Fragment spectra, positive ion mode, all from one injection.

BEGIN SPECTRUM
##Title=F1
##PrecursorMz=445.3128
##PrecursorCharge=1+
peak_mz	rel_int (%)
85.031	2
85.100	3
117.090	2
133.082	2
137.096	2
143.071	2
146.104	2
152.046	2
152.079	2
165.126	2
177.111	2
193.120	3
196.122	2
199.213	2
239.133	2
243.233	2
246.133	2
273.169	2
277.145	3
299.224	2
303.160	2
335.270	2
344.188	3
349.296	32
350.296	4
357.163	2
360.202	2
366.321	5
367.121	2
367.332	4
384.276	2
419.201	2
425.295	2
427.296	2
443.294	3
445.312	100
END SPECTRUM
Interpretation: Ion C22H46NaO7+, likely [M+Na]+ of C22H46O7; structure open. Class: Organooxygen compounds. This ion alone may not settle the call. Retention time: 341 s.
Assigned peaks: 445.312 precursor; 349.296 C19H41O5+ (loss of C3H5NaO2); 273.169 C12H26NaO5+; 243.233 C15H31O2+; 177.111 C8H17O4+; 165.126 C9H18NaO+; 143.071 C7H11O3+; 137.096 C9H13O+; 117.090 C6H13O2+; 85.100 C6H13+

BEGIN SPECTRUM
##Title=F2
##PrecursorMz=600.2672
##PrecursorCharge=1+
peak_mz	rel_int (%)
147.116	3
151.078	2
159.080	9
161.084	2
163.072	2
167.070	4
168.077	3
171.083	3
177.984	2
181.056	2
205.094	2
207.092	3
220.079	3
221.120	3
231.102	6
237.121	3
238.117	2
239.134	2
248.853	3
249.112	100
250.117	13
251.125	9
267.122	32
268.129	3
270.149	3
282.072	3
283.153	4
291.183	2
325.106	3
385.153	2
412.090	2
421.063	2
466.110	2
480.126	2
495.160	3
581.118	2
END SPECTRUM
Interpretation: [M+NH4]+ of C28H38O13. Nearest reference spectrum Lyoniresinol 9'-glucoside, COc1cc(C2c3c(cc(OC)c(O)c3OC)CC(CO)C2COC2OC(CO)C(O)C(O)C2O)cc(OC)c1O; the fit is partial, so an isomer is as likely. The spectrum does not separate it from COc1cc(C2c3c(cc(OC)c(O)c3OC)CC(COC3OC(CO)C(O)C(O)C3O)C2CO)cc(OC)c1O. Compound class: Lignans, neolignans and related compounds / Lignan glycosides. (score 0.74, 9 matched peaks). Retention time: 162 s.
Assigned peaks: 267.122 C14H19O5+; 249.112 C14H17O4+; 231.102 C14H15O3+; 167.070 C9H11O3+; 159.080 C11H11O+

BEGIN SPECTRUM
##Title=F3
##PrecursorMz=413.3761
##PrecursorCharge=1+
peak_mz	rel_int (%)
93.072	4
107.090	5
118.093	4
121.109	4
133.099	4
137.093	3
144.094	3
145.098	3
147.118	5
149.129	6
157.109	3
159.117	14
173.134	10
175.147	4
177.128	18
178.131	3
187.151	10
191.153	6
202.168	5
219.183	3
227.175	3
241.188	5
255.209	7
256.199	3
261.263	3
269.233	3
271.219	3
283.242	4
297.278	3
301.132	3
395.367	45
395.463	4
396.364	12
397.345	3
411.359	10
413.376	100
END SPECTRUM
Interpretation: Ion formula C29H49O+; adduct and structure open. Class: Steroids and steroid derivatives. Retention time: 508 s.
Assigned peaks: 413.376 precursor; 397.345 C28H45O+ (loss of CH4); 395.367 C29H47+ (loss of H2O); 283.242 C21H31+; 255.209 C19H27+; 177.128 C12H17O+; 175.147 C13H19+; 159.117 C12H15+; 147.118 C11H15+
Candidates for C29H50O2 [M+H-H2O]+, with the chance of each: Ikshusterol, CCC(CCC(C)C1CCC2C3C(O)C=C4CC(O)CCC4(C)C3CCC12C)C(C)C 11%; something else 89%

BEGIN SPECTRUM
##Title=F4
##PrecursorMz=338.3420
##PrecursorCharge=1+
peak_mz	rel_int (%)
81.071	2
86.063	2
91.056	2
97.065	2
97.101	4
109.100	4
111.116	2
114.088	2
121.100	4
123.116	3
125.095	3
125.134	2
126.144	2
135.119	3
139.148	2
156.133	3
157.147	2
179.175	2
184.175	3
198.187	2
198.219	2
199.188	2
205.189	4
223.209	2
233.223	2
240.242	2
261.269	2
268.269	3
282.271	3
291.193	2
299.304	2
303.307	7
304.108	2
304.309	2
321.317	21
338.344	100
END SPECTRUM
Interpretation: Ion formula C22H44NO+; adduct and structure open. Retention time: 506 s.
Assigned peaks: 338.344 precursor; 321.317 C22H41O+ (loss of NH3); 139.148 C10H19+; 125.095 C8H13O+; 123.116 C9H15+; 121.100 C9H13+; 111.116 C8H15+; 109.100 C8H13+; 97.101 C7H13+; 97.065 C6H9O+

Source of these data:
Organism: Homo sapiens
MS platform: maXis
Preparation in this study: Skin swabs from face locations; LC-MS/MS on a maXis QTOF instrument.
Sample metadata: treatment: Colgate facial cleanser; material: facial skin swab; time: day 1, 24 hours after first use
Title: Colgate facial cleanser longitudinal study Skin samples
Keywords: Facial cleanser, skin, temporal
